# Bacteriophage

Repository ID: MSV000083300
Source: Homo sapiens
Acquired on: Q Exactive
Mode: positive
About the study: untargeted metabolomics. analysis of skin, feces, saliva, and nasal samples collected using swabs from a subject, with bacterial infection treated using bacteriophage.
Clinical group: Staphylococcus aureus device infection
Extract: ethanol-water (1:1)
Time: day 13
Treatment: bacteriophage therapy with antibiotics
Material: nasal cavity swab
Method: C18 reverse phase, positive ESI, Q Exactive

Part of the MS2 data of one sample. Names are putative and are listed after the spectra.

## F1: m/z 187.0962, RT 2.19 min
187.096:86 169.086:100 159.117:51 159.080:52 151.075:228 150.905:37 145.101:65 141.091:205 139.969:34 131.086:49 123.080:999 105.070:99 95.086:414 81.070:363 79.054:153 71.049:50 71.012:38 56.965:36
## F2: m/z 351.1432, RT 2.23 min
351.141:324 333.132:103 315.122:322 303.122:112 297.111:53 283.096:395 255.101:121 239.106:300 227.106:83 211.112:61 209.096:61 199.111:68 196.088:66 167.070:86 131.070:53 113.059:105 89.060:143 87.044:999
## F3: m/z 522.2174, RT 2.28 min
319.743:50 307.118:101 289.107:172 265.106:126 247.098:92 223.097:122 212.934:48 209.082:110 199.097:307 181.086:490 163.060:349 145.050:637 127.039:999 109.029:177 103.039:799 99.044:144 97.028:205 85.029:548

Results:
F1 (187.0962): C9H15O4+; most likely C9H14O4 as [M+H]+. No structure assigned. Confidence 0.87.
Annotated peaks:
- 71.049 C4H7O+
- 79.054 C6H7+
- 81.070 C6H9+
- 95.086 C7H11+
- 105.070 C8H9+
- 123.080 C8H11O+
- 141.091 C8H13O2+
- 151.075 C9H11O2+
- 169.086 C9H13O3+
- 187.096 C9H15O4+ (precursor)
F2 (351.1432): Tentative composition C18H23O7+. Another ion of the same compound would help confirm this. Confidence 0.84.
Annotated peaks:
- 87.044 C4H7O2+
- 89.060 C4H9O2+
- 113.059 C6H9O2+
- 131.070 C6H11O3+
- 167.070 C9H11O3+
- 199.111 C14H15O+
- 209.096 C15H13O+
- 211.112 C15H15O+
- 227.106 C15H15O2+
- 239.106 C16H15O2+
- 255.101 C16H15O3+
- 283.096 C17H15O4+
- 297.111 C18H17O4+
- 315.122 C18H19O5+
- 351.141 C18H23O7+ (precursor)
F3 (522.2174): C22H36NO13+; most likely C22H32O13 as [M+NH4]+. No structure assigned.
Annotated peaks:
- 85.029 C4H5O2+
- 97.028 C5H5O2+
- 99.044 C5H7O2+
- 103.039 C4H7O3+
- 109.029 C6H5O2+
- 127.039 C6H7O3+
- 145.050 C6H9O4+
- 163.060 C6H11O5+
- 181.086 C10H13O3+
- 199.097 C10H15O4+
- 209.082 C11H13O4+
- 223.097 C12H15O4+
- 265.106 C14H17O5+
